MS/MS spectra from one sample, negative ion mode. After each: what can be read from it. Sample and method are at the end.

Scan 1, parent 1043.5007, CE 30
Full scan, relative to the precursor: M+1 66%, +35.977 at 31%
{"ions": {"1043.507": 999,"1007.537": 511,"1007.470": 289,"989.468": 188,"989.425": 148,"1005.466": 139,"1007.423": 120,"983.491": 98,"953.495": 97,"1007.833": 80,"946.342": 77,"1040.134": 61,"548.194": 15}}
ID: Not annotated. Observed at 3.0 min.

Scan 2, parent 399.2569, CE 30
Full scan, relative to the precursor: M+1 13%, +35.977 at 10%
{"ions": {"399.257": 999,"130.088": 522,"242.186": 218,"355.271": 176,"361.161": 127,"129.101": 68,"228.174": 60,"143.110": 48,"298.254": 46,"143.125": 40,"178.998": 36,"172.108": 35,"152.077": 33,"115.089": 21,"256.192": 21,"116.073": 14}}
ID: No annotation. Observed at 3.1 min.

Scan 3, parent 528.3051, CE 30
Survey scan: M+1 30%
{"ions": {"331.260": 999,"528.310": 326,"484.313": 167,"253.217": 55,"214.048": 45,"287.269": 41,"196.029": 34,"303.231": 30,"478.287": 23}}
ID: Level 3: LPE 22:4 | C27H48NO7P | [M-H]-. Observed at 3.1 min.
Peaks: 214.048 C5H13NO6P-; 253.217 C16H29O2-; 528.310 precursor

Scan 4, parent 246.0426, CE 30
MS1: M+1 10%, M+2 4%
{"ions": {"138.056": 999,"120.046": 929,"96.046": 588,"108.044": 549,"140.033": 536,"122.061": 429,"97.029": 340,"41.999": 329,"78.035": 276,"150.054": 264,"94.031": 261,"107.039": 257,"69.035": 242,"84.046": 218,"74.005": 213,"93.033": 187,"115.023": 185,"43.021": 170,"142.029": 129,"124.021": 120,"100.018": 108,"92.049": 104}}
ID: Likely formula C9H13NO5S ([M-H]-, ion C9H12NO5S-). Estimated probability 0.98. Observed at 3.1 min.
Peaks: 41.999 CNO-; 69.035 C4H5O-; 78.035 C5H4N-; 84.046 C4H6NO-; 92.049 C6H6N-; 93.033 C6H5O-; 94.031 C5H4NO-; 96.046 C5H6NO-; 97.029 C5H5O2-; 108.044 C6H6NO-; 115.023 C5H7OS-; 120.046 C7H6NO-; 122.061 C7H8NO-; 124.021 C6H6NS-; 138.056 C7H8NO2-

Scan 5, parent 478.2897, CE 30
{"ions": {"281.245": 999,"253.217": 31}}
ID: Level 3: LPE 18:1 | C23H46NO7P | [M-H]-. Observed at 3.1 min.
Peaks: 281.245 C18H33O2-

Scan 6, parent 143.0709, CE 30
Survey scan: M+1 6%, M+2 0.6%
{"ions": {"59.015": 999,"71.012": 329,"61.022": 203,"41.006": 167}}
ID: Likely formula C7H12O3 ([M-H]-, ion C7H11O3-). Estimated probability 0.91. Observed at 3.2 min.
Peaks: 59.015 C2H3O2- (loss of C5H8O)

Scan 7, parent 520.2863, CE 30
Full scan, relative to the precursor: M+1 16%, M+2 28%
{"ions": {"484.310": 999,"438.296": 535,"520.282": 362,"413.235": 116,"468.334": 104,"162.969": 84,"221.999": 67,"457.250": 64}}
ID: Unassigned. Observed at 3.2 min.

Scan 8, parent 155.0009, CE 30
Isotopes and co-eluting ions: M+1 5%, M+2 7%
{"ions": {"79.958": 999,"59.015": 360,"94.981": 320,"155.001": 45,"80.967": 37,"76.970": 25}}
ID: Ion formula C3H7O5S-; adduct and structure open. Class: Organic sulfonic acids and derivatives. Estimated probability 1.00. Observed at 3.4 min.
Peaks: 59.015 C2H3O2- (loss of CH4O3S); 94.981 CH3O3S- (loss of C2H4O2); 155.001 precursor

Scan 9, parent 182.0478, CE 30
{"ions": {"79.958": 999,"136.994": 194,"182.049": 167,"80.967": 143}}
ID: Likely formula C5H13NO4S ([M-H]-, ion C5H12NO4S-). Class: Organic sulfonic acids and derivatives. Estimated probability 0.98. Observed at 3.6 min.
Chance of each structure for C5H13NO4S [M-H]-: CN(C)C(O)CCS(=O)(=O)O (in silico), p=14%; something else, p=86%
Peaks: 80.967 HO3S-; 182.049 precursor

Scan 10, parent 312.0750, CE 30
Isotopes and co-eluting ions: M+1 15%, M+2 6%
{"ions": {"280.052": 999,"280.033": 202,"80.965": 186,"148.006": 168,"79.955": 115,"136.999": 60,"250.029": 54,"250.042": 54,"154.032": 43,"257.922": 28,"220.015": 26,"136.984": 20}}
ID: [M-H]- of C16H12FN3O3: Flubendazole, COC(=O)Nc1nc2ccc(C(=O)c3ccc(F)cc3)cc2[nH]1. Estimated probability 0.95. Observed at 3.6 min.
Chance of each structure for C16H12FN3O3 [M-H]-: Flubendazole, COC(=O)Nc1nc2ccc(C(=O)c3ccc(F)cc3)cc2[nH]1, p=95%; something else, p=5%
Peaks: 154.032 C7H5FNO2-; 280.052 C15H7FN3O2- (loss of CH4O)

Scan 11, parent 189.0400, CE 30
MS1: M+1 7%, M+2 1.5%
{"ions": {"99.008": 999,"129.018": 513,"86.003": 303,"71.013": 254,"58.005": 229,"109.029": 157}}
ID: Ion formula C7H9O6-; adduct and structure open. Estimated probability 0.91. Observed at 3.7 min.
Peaks: 71.013 C3H3O2-; 99.008 C4H3O3- (loss of C3H6O3); 109.029 C6H5O2- (loss of CH4O4); 129.018 C5H5O4- (loss of C2H4O2)

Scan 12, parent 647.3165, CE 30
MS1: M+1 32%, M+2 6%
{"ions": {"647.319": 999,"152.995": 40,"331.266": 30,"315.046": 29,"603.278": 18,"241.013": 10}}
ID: Level 3: LPI 22:4 | C31H53O12P | [M-H]-. Double-bond position and branching are not determined. Observed at 3.7 min.
Peaks: 152.995 C3H6O5P-; 331.266 C22H35O2-; 647.319 precursor

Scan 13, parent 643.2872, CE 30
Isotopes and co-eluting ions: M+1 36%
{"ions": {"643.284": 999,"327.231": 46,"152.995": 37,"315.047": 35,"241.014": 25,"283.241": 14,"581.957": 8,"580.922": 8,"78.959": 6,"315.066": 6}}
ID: LPI 22:6, C31H49O12P, [M-H]-; lysophosphatidylinositol by its class-specific fragments. Observed at 3.7 min.
Peaks: 78.959 O3P-; 152.995 C3H6O5P-; 283.241 C21H31-; 643.284 precursor

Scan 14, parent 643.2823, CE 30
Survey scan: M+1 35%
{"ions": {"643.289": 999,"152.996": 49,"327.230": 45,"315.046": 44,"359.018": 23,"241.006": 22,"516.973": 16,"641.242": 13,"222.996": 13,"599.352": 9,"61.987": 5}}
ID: Ion formula C31H48O12P-; adduct and structure open. Class: Glycerophospholipids. Estimated probability 1.00. Observed at 3.8 min.
Peaks: 152.996 C3H6O5P-; 359.018 C13H12O10P-; 643.289 precursor

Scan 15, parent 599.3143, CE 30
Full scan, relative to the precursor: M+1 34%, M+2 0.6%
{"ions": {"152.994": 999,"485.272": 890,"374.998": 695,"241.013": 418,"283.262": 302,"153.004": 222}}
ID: [M-H]- of LPI 18:0, C27H53O12P (rule-based lipid annotation). Observed at 3.8 min.
Peaks: 153.004 C3H5O7-; 283.262 C18H35O2-; 485.272 C25H41O9-

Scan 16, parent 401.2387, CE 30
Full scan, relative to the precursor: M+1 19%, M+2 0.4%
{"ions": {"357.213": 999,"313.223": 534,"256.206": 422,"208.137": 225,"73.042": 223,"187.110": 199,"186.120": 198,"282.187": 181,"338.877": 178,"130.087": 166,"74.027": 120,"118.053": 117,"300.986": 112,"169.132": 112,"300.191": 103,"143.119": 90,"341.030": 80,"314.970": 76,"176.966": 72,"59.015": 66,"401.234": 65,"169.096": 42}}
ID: Likely formula C18H34N4O6 ([M-H]-, ion C18H33N4O6-). Estimated probability 0.96. Observed at 4.0 min.
Peaks: 59.015 C2H3O2-; 73.042 C2H5N2O-; 130.087 C6H12NO2-; 143.119 C7H15N2O-; 187.110 C8H15N2O3-; 300.191 C14H26N3O4-; 313.223 C15H29N4O3- (loss of C3H4O3); 357.213 C16H29N4O5- (loss of C2H4O)

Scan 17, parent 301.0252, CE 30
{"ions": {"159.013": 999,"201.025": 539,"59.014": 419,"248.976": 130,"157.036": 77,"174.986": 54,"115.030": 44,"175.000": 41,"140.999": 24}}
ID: No annotation. Observed at 4.1 min.

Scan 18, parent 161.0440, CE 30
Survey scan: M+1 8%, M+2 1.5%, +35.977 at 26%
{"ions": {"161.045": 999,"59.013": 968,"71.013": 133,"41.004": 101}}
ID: Likely formula C6H10O5 ([M-H]-, ion C6H9O5-). Estimated probability 0.91. Observed at 4.3 min.
Chance of each structure for C6H10O5 [M-H]-: 2,5-Anhydro-mannose, O=CC1OC(CO)C(O)C1O, p=10%; 1-Deoxy-erythro-hexo-2,3-diulose, CC(=O)C1(O)OCC(O)C1O, p=6%; 2-deoxy-glucono-1,5-lactone, O=C1CC(O)C(O)C(CO)O1, p=5%; something else, p=79%
Peaks: 41.004 C2HO-; 59.013 C2H3O2-; 71.013 C3H3O2- (loss of C3H6O3); 161.045 precursor

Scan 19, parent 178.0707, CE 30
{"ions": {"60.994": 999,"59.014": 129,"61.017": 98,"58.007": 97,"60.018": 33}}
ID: Ion formula C6H12NO5-; adduct and structure open. Estimated probability 0.99. Observed at 4.4 min.
Peaks: 59.014 C2H3O2-; 60.994 CHO3-

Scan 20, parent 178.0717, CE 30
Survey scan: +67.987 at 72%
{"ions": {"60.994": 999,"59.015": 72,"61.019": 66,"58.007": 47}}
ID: Ion formula C6H12NO5-; adduct and structure open. Estimated probability 0.99. Observed at 4.4 min.
Peaks: 59.015 C2H3O2-; 60.994 CHO3-

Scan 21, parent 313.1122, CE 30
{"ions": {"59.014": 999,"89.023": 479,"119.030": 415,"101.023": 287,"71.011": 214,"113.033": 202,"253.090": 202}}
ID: Likely formula C9H18O8 ([M+CH3COO]-, ion C11H21O10-). Estimated probability 0.93. Observed at 4.8 min.
Chance of each structure for C9H18O8 [M+CH3COO]-: OCC(O)COC1OC(CO)C(O)C(O)C1O, p=27%; 2-(alpha-galactosyl)glycerol, OCC(CO)OC1OC(CO)C(O)C(O)C1O, p=12%; 3-(2,3-dihydroxypropoxy)-6-(hydroxymethyl)oxane-2,4,5-triol, OCC(O)COC1C(O)OC(CO)C(O)C1O, p=7%; 6-(2,3-dihydroxypropoxymethyl)oxane-2,3,4,5-tetrol, OCC(O)COCC1OC(O)C(O)C(O)C1O, p=4%; CC(O)(CO)OC1OC(CO)C(O)C(O)C1O, p=3%; something else, p=47%
Peaks: 59.014 C2H3O2-; 89.023 C3H5O3-; 253.090 C9H17O8- (loss of C2H4O2)

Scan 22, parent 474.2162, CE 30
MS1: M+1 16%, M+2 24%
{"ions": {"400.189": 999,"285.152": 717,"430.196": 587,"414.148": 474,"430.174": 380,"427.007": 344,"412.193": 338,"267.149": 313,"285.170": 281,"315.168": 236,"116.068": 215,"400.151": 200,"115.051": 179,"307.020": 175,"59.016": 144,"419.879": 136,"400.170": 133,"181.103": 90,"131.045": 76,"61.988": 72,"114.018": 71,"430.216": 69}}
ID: No confident match or formula. Observed at 4.8 min.

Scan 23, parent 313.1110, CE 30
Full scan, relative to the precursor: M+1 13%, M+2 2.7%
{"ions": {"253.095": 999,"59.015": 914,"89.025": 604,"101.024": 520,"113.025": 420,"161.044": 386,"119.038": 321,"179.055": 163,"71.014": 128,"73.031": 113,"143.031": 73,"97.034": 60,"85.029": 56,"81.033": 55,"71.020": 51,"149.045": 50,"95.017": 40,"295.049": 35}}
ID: Likely formula C9H18O8 ([M+CH3COO]-, ion C11H21O10-). Estimated probability 0.98. Observed at 5.1 min.
Chance of each structure for C9H18O8 [M+CH3COO]-: OCC(O)COC1OC(CO)C(O)C(O)C1O, p=27%; 2-(alpha-galactosyl)glycerol, OCC(CO)OC1OC(CO)C(O)C(O)C1O, p=12%; 3-(2,3-dihydroxypropoxy)-6-(hydroxymethyl)oxane-2,4,5-triol, OCC(O)COC1C(O)OC(CO)C(O)C1O, p=7%; 6-(2,3-dihydroxypropoxymethyl)oxane-2,3,4,5-tetrol, OCC(O)COCC1OC(O)C(O)C(O)C1O, p=4%; CC(O)(CO)OC1OC(CO)C(O)C(O)C1O, p=3%; something else, p=47%
Peaks: 59.015 C2H3O2-; 71.014 C3H3O2-; 81.033 C5H5O-; 85.029 C4H5O2-; 89.025 C3H5O3-; 101.024 C4H5O3-; 113.025 C5H5O3-; 149.045 C5H9O5-; 161.044 C6H9O5-; 179.055 C6H11O6-; 253.095 C9H17O8- (loss of C2H4O2)

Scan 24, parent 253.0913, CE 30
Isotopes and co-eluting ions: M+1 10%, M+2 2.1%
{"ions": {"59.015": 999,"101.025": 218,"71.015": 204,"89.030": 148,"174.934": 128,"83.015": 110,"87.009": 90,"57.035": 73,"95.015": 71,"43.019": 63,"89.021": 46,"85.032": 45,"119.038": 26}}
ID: Ion formula C9H17O8-; adduct and structure open. Estimated probability 0.98. Observed at 5.2 min.
Chance of each structure: 2-(alpha-galactosyl)glycerol, OCC(CO)OC1OC(CO)C(O)C(O)C1O as [M-H]-, p=25%; OCC(O)COC1OC(CO)C(O)C(O)C1O as [M-H]-, p=16%; Eleutheroside C, CCOC1OC(CO)C(O)C(O)C1O as [M+HCOO]-, p=3%; something else, p=56%
Peaks: 43.019 C2H3O-; 57.035 C3H5O-; 59.015 C2H3O2-; 71.015 C3H3O2-; 83.015 C4H3O2-; 87.009 C3H3O3-; 95.015 C5H3O2-; 101.025 C4H5O3-

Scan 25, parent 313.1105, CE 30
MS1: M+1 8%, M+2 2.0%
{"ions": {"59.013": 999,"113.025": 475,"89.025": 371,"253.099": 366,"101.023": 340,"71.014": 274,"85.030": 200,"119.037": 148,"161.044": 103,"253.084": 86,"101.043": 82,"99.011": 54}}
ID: Likely formula C9H18O8 ([M+CH3COO]-, ion C11H21O10-). Estimated probability 0.94. Observed at 5.2 min.
Chance of each structure for C9H18O8 [M+CH3COO]-: OCC(O)COC1OC(CO)C(O)C(O)C1O, p=27%; 2-(alpha-galactosyl)glycerol, OCC(CO)OC1OC(CO)C(O)C(O)C1O, p=12%; 3-(2,3-dihydroxypropoxy)-6-(hydroxymethyl)oxane-2,4,5-triol, OCC(O)COC1C(O)OC(CO)C(O)C1O, p=7%; 6-(2,3-dihydroxypropoxymethyl)oxane-2,3,4,5-tetrol, OCC(O)COCC1OC(O)C(O)C(O)C1O, p=4%; CC(O)(CO)OC1OC(CO)C(O)C(O)C1O, p=3%; something else, p=47%
Peaks: 59.013 C2H3O2-; 71.014 C3H3O2-; 85.030 C4H5O2-; 89.025 C3H5O3-; 113.025 C5H5O3-; 161.044 C6H9O5-

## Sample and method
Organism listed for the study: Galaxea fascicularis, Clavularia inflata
Mass spectrometer: ABI Sciex 6600 TripleTOF
This injection: method: HILIC, negative mode; time: 72 h; treatment: heat stress (33 °C); material: whole coral holobiont; chromatography: HILIC; ACQUITY UPLC BEH Amide (100 x 2.1mm,1.7um)
Title: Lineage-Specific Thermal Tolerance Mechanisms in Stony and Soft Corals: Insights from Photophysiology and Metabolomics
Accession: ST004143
